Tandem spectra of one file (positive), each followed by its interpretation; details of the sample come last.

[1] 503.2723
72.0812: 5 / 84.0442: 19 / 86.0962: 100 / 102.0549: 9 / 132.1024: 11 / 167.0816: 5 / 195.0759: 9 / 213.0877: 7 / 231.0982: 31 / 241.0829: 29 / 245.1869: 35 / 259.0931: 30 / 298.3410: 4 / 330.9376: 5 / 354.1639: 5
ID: Ion C22H39N4O9+, likely [M+H]+ of C22H38N4O9; structure open. RT 4.1 min.
Peaks:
  m/z 72.0812 C4H10N+
  m/z 84.0442 C4H6NO+
  m/z 86.0962 C5H12N+
  m/z 102.0549 C4H8NO2+
  m/z 132.1024 C6H14NO2+
  m/z 167.0816 C8H11N2O2+
  m/z 195.0759 C9H11N2O3+
  m/z 213.0877 C9H13N2O4+
  m/z 231.0982 C9H15N2O5+
  m/z 259.0931 C10H15N2O6+

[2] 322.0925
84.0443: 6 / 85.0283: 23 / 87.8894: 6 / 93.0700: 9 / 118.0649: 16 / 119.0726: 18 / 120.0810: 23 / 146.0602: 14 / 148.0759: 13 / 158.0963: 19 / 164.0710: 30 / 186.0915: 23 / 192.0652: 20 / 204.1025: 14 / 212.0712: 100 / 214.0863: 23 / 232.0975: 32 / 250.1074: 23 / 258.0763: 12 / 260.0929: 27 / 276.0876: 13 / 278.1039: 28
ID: The ion is C15H16NO7+. RT 4.2 min.
Peaks:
  m/z 84.0443 C4H6NO+
  m/z 85.0283 C4H5O2+
  m/z 93.0700 C7H9+
  m/z 118.0649 C8H8N+
  m/z 119.0726 C8H9N+•
  m/z 120.0810 C8H10N+
  m/z 146.0602 C9H8NO+
  m/z 148.0759 C9H10NO+
  m/z 158.0963 C11H12N+
  m/z 164.0710 C9H10NO2+
  m/z 186.0915 C12H12NO+
  m/z 192.0652 C10H10NO3+
  m/z 204.1025 C12H14NO2+
  m/z 212.0712 C13H10NO2+
  m/z 214.0863 C13H12NO2+
  m/z 232.0975 C13H14NO3+ (loss of C2H2O4)
  m/z 250.1074 C13H16NO4+ (loss of C2O3)
  m/z 258.0763 C14H12NO4+ (loss of CH2O2 + H2O)

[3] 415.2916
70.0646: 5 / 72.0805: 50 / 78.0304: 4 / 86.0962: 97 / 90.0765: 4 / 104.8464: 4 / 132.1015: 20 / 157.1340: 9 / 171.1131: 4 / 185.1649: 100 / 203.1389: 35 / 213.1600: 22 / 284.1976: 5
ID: Ion C20H39N4O5+, likely [M+H]+ of C20H38N4O5; structure open. RT 4.4 min.
Peaks:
  m/z 70.0646 C4H8N+
  m/z 72.0805 C4H10N+
  m/z 86.0962 C5H12N+
  m/z 132.1015 C6H14NO2+
  m/z 157.1340 C8H17N2O+
  m/z 185.1649 C10H21N2O+
  m/z 203.1389 C9H19N2O3+
  m/z 213.1600 C11H21N2O2+

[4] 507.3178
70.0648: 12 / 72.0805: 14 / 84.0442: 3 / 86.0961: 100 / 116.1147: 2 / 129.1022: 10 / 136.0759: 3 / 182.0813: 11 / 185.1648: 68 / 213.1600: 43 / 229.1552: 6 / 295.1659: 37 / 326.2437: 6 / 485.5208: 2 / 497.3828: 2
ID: Ion C26H43N4O6+, likely [M+H]+ of C26H42N4O6; structure open. RT 4.5 min.
Peaks:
  m/z 70.0648 C4H8N+
  m/z 72.0805 C4H10N+
  m/z 86.0961 C5H12N+
  m/z 129.1022 C6H13N2O+
  m/z 182.0813 C9H12NO3+
  m/z 185.1648 C10H21N2O+
  m/z 213.1600 C11H21N2O2+
  m/z 229.1552 C11H21N2O3+
  m/z 295.1659 C15H23N2O4+
  m/z 326.2437 C17H32N3O3+

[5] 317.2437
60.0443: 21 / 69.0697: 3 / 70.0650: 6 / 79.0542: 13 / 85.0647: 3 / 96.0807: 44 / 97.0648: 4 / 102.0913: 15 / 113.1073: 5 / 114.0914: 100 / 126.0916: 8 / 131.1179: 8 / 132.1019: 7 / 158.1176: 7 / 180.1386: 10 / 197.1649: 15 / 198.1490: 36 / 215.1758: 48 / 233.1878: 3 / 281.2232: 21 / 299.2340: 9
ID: Ion C16H33N2O4+, likely [M+H]+ of C16H32N2O4; structure open. RT 4.5 min.
Peaks:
  m/z 60.0443 C2H6NO+
  m/z 70.0650 C4H8N+
  m/z 79.0542 C6H7+
  m/z 96.0807 C6H10N+
  m/z 97.0648 C6H9O+
  m/z 102.0913 C5H12NO+
  m/z 113.1073 C6H13N2+
  m/z 114.0914 C6H12NO+
  m/z 126.0916 C7H12NO+
  m/z 131.1179 C6H15N2O+
  m/z 132.1019 C6H14NO2+
  m/z 158.1176 C8H16NO2+
  m/z 197.1649 C11H21N2O+
  m/z 198.1490 C11H20NO2+
  m/z 215.1758 C11H23N2O2+

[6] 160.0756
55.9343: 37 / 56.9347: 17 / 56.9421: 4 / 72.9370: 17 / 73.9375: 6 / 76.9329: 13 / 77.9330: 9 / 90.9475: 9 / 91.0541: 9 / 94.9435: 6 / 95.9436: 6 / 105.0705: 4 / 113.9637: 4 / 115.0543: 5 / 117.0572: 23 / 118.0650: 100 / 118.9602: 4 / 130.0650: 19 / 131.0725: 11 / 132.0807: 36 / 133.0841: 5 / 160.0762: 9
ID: The ion is C10H10NO+. Possibly formed in the source. RT 4.5 min.
Peaks:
  m/z 91.0541 C7H7+ (loss of C3H3NO)
  m/z 115.0543 C9H7+ (loss of CH3NO)
  m/z 117.0572 C8H7N+•
  m/z 118.0650 C8H8N+ (loss of C2H2O)
  m/z 130.0650 C9H8N+ (loss of CH2O)
  m/z 131.0725 C9H9N+•
  m/z 132.0807 C9H10N+ (loss of CO)
  m/z 160.0762 C10H10NO+ (precursor)

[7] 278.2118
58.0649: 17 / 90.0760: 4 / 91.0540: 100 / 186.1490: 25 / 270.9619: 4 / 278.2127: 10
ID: Ion C17H28NO2+, likely [M]+ of C17H28NO2; structure open. Class: Benzene and substituted derivatives. RT 4.5 min.
Possible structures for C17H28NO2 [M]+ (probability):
  C[N+](C)(CCCCCCCC(=O)O)Cc1ccccc1 (in silico) (0.24)
  none of these (0.76)
Peaks:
  m/z 58.0649 C3H8N+
  m/z 91.0540 C7H7+
  m/z 186.1490 C10H20NO2+ (loss of C7H8)
  m/z 278.2127 C17H28NO2+ (precursor)

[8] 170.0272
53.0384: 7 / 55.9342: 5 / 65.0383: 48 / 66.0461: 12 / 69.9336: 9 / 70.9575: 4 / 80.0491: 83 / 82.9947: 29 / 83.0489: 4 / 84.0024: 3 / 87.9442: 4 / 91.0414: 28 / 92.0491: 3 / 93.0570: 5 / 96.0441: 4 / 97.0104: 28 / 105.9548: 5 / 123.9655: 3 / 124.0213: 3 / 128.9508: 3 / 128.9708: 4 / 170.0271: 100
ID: Ion C7H8NO2S+, likely [M+H]+ of C7H7NO2S; structure open. RT 4.5 min.
Peaks:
  m/z 53.0384 C4H5+
  m/z 65.0383 C5H5+
  m/z 80.0491 C5H6N+ (loss of C2H2O2S)
  m/z 82.9947 C4H3S+ (loss of C3H5NO2)
  m/z 83.0489 C5H7O+ (loss of C2HNOS)
  m/z 91.0414 C6H5N+•
  m/z 92.0491 C6H6N+ (loss of CH2O2S)
  m/z 96.0441 C5H6NO+ (loss of C2H2OS)
  m/z 97.0104 C5H5S+ (loss of C2H3NO2)
  m/z 170.0271 C7H8NO2S+ (precursor)

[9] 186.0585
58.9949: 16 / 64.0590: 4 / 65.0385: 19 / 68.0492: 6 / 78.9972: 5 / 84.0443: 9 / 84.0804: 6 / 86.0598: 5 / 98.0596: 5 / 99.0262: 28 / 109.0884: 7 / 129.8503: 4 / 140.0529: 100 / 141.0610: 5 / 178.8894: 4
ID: Ion C8H12NO2S+, likely [M+H]+ of C8H11NO2S; structure open. RT 4.6 min.
Peaks:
  m/z 58.9949 C2H3S+
  m/z 65.0385 C5H5+
  m/z 68.0492 C4H6N+
  m/z 84.0443 C4H6NO+
  m/z 84.0804 C5H10N+
  m/z 86.0598 C4H8NO+ (loss of C4H4OS)
  m/z 98.0596 C5H8NO+ (loss of C3H4OS)
  m/z 99.0262 C5H7S+ (loss of C3H5NO2)
  m/z 140.0529 C7H10NS+ (loss of CH2O2)

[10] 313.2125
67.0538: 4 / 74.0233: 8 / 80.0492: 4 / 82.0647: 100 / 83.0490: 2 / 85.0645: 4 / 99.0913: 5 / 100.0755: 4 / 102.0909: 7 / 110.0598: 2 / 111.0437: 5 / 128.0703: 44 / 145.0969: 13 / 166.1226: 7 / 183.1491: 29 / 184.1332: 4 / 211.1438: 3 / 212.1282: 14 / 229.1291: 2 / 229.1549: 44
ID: Ion C16H29N2O4+, likely [M+H]+ of C16H28N2O4; structure open. RT 4.7 min.
Peaks:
  m/z 74.0233 C2H4NO2+
  m/z 82.0647 C5H8N+
  m/z 85.0645 C5H9O+
  m/z 99.0913 C5H11N2+
  m/z 100.0755 C5H10NO+
  m/z 102.0909 C5H12NO+
  m/z 111.0437 C6H7O2+
  m/z 128.0703 C6H10NO2+
  m/z 145.0969 C6H13N2O2+
  m/z 166.1226 C10H16NO+
  m/z 183.1491 C10H19N2O+
  m/z 212.1282 C11H18NO3+
  m/z 229.1549 C11H21N2O3+ (loss of C5H8O)

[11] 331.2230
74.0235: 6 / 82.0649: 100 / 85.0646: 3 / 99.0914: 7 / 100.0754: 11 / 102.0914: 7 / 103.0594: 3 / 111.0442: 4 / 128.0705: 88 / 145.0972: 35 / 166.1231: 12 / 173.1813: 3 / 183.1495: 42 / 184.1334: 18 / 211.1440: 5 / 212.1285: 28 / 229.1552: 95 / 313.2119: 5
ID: Ion C16H31N2O5+, likely [M+H]+ of C16H30N2O5; structure open. RT 4.7 min.
Peaks:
  m/z 74.0235 C2H4NO2+
  m/z 82.0649 C5H8N+
  m/z 99.0914 C5H11N2+
  m/z 100.0754 C5H10NO+
  m/z 102.0914 C5H12NO+
  m/z 128.0705 C6H10NO2+
  m/z 145.0972 C6H13N2O2+
  m/z 166.1231 C10H16NO+
  m/z 183.1495 C10H19N2O+
  m/z 184.1334 C10H18NO2+
  m/z 211.1440 C11H19N2O2+
  m/z 212.1285 C11H18NO3+
  m/z 229.1552 C11H21N2O3+
  m/z 313.2119 C16H29N2O4+ (loss of H2O)

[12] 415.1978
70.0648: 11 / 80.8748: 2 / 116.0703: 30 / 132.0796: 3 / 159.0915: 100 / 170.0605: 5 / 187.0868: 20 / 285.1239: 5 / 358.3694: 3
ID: Ion C21H27N4O5+, likely [M+H]+ of C21H26N4O5; structure open. RT 4.8 min.
Peaks:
  m/z 70.0648 C4H8N+
  m/z 116.0703 C5H10NO2+
  m/z 159.0915 C10H11N2+
  m/z 170.0605 C11H8NO+
  m/z 187.0868 C11H11N2O+
  m/z 285.1239 C16H17N2O3+

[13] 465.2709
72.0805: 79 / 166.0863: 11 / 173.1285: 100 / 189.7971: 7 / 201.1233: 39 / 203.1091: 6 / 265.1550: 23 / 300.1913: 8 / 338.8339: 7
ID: Ion C23H37N4O6+, likely [M+H]+ of C23H36N4O6; structure open. RT 4.9 min.
Possible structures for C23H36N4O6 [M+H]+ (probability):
  CCC(C)C(NC(=O)C(N)CO)C(=O)NC(C(=O)NC(Cc1ccccc1)C(=O)O)C(C)C (in silico) (0.09)
  CC(C)CC(NC(=O)C(N)CO)C(=O)NC(C(=O)NC(Cc1ccccc1)C(=O)O)C(C)C (in silico) (0.04)
  none of these (0.87)
Peaks:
  m/z 72.0805 C4H10N+
  m/z 166.0863 C9H12NO2+
  m/z 173.1285 C8H17N2O2+
  m/z 201.1233 C9H17N2O3+
  m/z 265.1550 C14H21N2O3+
  m/z 300.1913 C14H26N3O4+

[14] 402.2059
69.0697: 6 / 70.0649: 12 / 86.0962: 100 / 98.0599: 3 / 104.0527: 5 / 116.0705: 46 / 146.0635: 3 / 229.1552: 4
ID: Ion C18H32N3O5S+, likely [M+H]+ of C18H31N3O5S; structure open. RT 5.0 min.
Possible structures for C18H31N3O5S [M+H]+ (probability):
  CCC(C)C(NC(=O)C(CCSC)NC(C)=O)C(=O)N1CCCC1C(=O)O (in silico) (0.20)
  CSCCC(NC(C)=O)C(=O)NC(CC(C)C)C(=O)N1CCCC1C(=O)O (in silico) (0.03)
  none of these (0.77)
Peaks:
  m/z 69.0697 C5H9+
  m/z 70.0649 C4H8N+
  m/z 86.0962 C5H12N+
  m/z 104.0527 C4H10NS+
  m/z 116.0705 C5H10NO2+
  m/z 229.1552 C11H21N2O3+

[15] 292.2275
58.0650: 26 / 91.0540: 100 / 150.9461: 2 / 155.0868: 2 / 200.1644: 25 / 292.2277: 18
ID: Ion C18H30NO2+, likely [M]+ of C18H30NO2; structure open. Class: Benzene and substituted derivatives. RT 5.2 min.
Possible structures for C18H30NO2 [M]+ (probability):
  C[N+](C)(CCCCCCCCC(=O)O)Cc1ccccc1 (in silico) (0.13)
  none of these (0.87)
Peaks:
  m/z 58.0650 C3H8N+
  m/z 91.0540 C7H7+
  m/z 200.1644 C11H22NO2+ (loss of C7H8)
  m/z 292.2277 C18H30NO2+ (precursor)

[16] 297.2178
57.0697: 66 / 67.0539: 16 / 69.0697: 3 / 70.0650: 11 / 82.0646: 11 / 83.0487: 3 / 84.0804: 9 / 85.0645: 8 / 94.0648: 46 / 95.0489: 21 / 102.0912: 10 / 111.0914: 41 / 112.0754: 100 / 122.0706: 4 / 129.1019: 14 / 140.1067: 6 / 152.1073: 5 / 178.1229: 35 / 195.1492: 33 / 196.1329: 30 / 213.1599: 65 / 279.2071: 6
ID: The ion is C16H29N2O3+. RT 5.3 min.
Peaks:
  m/z 57.0697 C4H9+
  m/z 67.0539 C5H7+
  m/z 70.0650 C4H8N+
  m/z 82.0646 C5H8N+
  m/z 84.0804 C5H10N+
  m/z 85.0645 C5H9O+
  m/z 94.0648 C6H8N+
  m/z 95.0489 C6H7O+
  m/z 102.0912 C5H12NO+
  m/z 111.0914 C6H11N2+
  m/z 112.0754 C6H10NO+
  m/z 129.1019 C6H13N2O+
  m/z 140.1067 C8H14NO+
  m/z 152.1073 C9H14NO+
  m/z 178.1229 C11H16NO+
  m/z 195.1492 C11H19N2O+
  m/z 196.1329 C11H18NO2+
  m/z 213.1599 C11H21N2O2+ (loss of C5H8O)
  m/z 279.2071 C16H27N2O2+ (loss of H2O)

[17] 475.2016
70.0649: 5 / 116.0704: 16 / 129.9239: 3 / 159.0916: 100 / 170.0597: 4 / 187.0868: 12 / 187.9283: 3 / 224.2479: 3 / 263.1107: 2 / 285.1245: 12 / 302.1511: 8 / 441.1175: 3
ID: Ion C23H31N4O5S+, likely [M+H]+ of C23H30N4O5S; structure open. RT 5.8 min.
Possible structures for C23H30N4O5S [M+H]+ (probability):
  CSCCC(NC(C)=O)C(=O)NC(Cc1c[nH]c2ccccc12)C(=O)N1CCCC1C(=O)O (in silico) (0.22)
  none of these (0.78)
Peaks:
  m/z 70.0649 C4H8N+
  m/z 116.0704 C5H10NO2+
  m/z 159.0916 C10H11N2+
  m/z 187.0868 C11H11N2O+

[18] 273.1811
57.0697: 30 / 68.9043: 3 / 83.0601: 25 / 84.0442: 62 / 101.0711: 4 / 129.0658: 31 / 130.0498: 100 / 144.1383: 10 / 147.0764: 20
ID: Level 2: C13H24N2O4 | [M+H]+ | O=C(O)C(CCC(N)=O)NC(=O)CCCCCCC. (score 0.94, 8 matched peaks). RT 5.9 min.
Peaks:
  m/z 57.0697 C4H9+
  m/z 83.0601 C4H7N2+
  m/z 84.0442 C4H6NO+
  m/z 101.0711 C4H9N2O+
  m/z 129.0658 C5H9N2O2+
  m/z 130.0498 C5H8NO3+
  m/z 144.1383 C8H18NO+
  m/z 147.0764 C5H11N2O3+

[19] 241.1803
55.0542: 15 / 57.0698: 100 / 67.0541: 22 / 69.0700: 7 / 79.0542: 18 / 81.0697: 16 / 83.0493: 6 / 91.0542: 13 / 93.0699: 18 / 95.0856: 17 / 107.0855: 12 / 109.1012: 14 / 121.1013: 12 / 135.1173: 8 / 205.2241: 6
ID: Ion C14H25O3+, likely [M+H]+ of C14H24O3; structure open. RT 6.3 min.
Peaks:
  m/z 55.0542 C4H7+
  m/z 57.0698 C4H9+
  m/z 67.0541 C5H7+
  m/z 69.0700 C5H9+
  m/z 79.0542 C6H7+
  m/z 81.0697 C6H9+
  m/z 83.0493 C5H7O+
  m/z 91.0542 C7H7+
  m/z 93.0699 C7H9+
  m/z 95.0856 C7H11+
  m/z 107.0855 C8H11+
  m/z 109.1012 C8H13+
  m/z 121.1013 C9H13+
  m/z 135.1173 C10H15+

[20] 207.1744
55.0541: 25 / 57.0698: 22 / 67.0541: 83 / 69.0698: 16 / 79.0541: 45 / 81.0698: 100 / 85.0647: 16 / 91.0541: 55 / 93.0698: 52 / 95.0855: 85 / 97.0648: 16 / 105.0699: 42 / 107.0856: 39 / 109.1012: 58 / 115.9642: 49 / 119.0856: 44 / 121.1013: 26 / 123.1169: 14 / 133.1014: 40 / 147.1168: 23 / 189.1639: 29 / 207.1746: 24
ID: The ion is C14H23O+. RT 6.4 min.
Peaks:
  m/z 55.0541 C4H7+
  m/z 57.0698 C4H9+
  m/z 67.0541 C5H7+
  m/z 69.0698 C5H9+
  m/z 79.0541 C6H7+
  m/z 81.0698 C6H9+
  m/z 85.0647 C5H9O+
  m/z 91.0541 C7H7+
  m/z 93.0698 C7H9+
  m/z 95.0855 C7H11+
  m/z 97.0648 C6H9O+
  m/z 105.0699 C8H9+
  m/z 107.0856 C8H11+
  m/z 109.1012 C8H13+ (loss of C6H10O)
  m/z 119.0856 C9H11+ (loss of C5H12O)
  m/z 121.1013 C9H13+ (loss of C5H10O)
  m/z 123.1169 C9H15+ (loss of C5H8O)
  m/z 133.1014 C10H13+ (loss of C4H10O)
  m/z 147.1168 C11H15+ (loss of C3H8O)
  m/z 189.1639 C14H21+ (loss of H2O)
  m/z 207.1746 C14H23O+ (precursor)

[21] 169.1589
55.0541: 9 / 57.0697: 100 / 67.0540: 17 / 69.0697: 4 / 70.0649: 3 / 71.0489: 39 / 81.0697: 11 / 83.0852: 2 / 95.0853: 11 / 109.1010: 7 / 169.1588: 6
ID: The ion is C11H21O+. RT 6.6 min.
Peaks:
  m/z 55.0541 C4H7+
  m/z 57.0697 C4H9+
  m/z 67.0540 C5H7+
  m/z 71.0489 C4H7O+ (loss of C7H14)
  m/z 81.0697 C6H9+ (loss of C5H12O)
  m/z 95.0853 C7H11+ (loss of C4H10O)
  m/z 109.1010 C8H13+ (loss of C3H8O)
  m/z 169.1588 C11H21O+ (precursor)

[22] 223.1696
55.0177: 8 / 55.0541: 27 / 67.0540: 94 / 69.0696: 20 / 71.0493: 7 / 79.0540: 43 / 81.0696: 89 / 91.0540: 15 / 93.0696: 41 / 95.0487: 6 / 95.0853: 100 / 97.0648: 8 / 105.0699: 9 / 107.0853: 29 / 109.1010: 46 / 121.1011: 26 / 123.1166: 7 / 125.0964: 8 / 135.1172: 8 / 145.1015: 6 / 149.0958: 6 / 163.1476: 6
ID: The ion is C14H23O2+. RT 6.7 min.
Peaks:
  m/z 55.0177 C3H3O+
  m/z 55.0541 C4H7+
  m/z 67.0540 C5H7+
  m/z 69.0696 C5H9+
  m/z 71.0493 C4H7O+
  m/z 79.0540 C6H7+
  m/z 81.0696 C6H9+
  m/z 91.0540 C7H7+
  m/z 93.0696 C7H9+
  m/z 95.0487 C6H7O+
  m/z 95.0853 C7H11+
  m/z 97.0648 C6H9O+
  m/z 105.0699 C8H9+
  m/z 107.0853 C8H11+
  m/z 109.1010 C8H13+
  m/z 121.1011 C9H13+
  m/z 123.1166 C9H15+
  m/z 125.0964 C8H13O+ (loss of C6H10O)
  m/z 135.1172 C10H15+ (loss of C4H8O2)
  m/z 145.1015 C11H13+ (loss of C3H10O2)
  m/z 149.0958 C10H13O+ (loss of C4H10O)
  m/z 163.1476 C12H19+ (loss of C2H4O2)

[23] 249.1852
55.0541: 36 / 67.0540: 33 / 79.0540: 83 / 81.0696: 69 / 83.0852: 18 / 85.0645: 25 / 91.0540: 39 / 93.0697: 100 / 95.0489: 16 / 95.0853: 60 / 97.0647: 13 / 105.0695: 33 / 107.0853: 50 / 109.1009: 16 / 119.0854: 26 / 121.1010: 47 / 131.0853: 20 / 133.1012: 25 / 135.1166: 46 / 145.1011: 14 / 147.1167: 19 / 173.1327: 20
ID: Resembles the [M+H]+ spectrum of FA 18:4 (m/z 277.2162); the precursor differs by -C2H4. Ion C16H25O2+, neutral C16H24O2. Likely change: C2H4 fewer (chain two carbons shorter). The scaffold is a hypothesis. RT 6.9 min.
Peaks:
  m/z 55.0541 C4H7+
  m/z 67.0540 C5H7+
  m/z 79.0540 C6H7+
  m/z 81.0696 C6H9+
  m/z 83.0852 C6H11+
  m/z 85.0645 C5H9O+
  m/z 91.0540 C7H7+
  m/z 93.0697 C7H9+
  m/z 95.0489 C6H7O+
  m/z 95.0853 C7H11+
  m/z 97.0647 C6H9O+
  m/z 105.0695 C8H9+
  m/z 107.0853 C8H11+
  m/z 109.1009 C8H13+
  m/z 119.0854 C9H11+
  m/z 121.1010 C9H13+
  m/z 131.0853 C10H11+
  m/z 133.1012 C10H13+
  m/z 135.1166 C10H15+
  m/z 145.1011 C11H13+
  m/z 147.1167 C11H15+

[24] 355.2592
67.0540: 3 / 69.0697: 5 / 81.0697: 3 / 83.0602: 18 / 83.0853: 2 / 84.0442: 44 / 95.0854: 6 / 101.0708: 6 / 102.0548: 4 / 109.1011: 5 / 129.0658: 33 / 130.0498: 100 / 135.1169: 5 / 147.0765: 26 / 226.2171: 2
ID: Ion C19H35N2O4+, likely [M+H]+ of C19H34N2O4; structure open. RT 7.2 min.
Peaks:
  m/z 69.0697 C5H9+
  m/z 83.0602 C4H7N2+
  m/z 84.0442 C4H6NO+
  m/z 95.0854 C7H11+
  m/z 101.0708 C4H9N2O+
  m/z 109.1011 C8H13+
  m/z 129.0658 C5H9N2O2+
  m/z 130.0498 C5H8NO3+
  m/z 135.1169 C10H15+
  m/z 147.0765 C5H11N2O3+

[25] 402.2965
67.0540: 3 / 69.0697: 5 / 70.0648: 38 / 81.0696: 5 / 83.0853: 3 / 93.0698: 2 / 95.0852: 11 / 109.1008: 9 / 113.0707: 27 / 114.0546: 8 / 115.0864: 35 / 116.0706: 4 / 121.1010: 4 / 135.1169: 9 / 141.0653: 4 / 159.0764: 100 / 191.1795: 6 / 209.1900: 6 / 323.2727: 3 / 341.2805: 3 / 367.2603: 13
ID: Ion C20H40N3O5+, likely [M+H]+ of C20H39N3O5; structure open. RT 7.2 min.
Peaks:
  m/z 69.0697 C5H9+
  m/z 70.0648 C4H8N+
  m/z 81.0696 C6H9+
  m/z 95.0852 C7H11+
  m/z 109.1008 C8H13+
  m/z 113.0707 C5H9N2O+
  m/z 114.0546 C5H8NO2+
  m/z 115.0864 C5H11N2O+
  m/z 116.0706 C5H10NO2+
  m/z 135.1169 C10H15+
  m/z 159.0764 C6H11N2O3+
  m/z 191.1795 C14H23+
  m/z 209.1900 C14H25O+

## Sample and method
Organism: Amycolatopsis japonicum
Instrument: Orbitrap ID-X
Preparation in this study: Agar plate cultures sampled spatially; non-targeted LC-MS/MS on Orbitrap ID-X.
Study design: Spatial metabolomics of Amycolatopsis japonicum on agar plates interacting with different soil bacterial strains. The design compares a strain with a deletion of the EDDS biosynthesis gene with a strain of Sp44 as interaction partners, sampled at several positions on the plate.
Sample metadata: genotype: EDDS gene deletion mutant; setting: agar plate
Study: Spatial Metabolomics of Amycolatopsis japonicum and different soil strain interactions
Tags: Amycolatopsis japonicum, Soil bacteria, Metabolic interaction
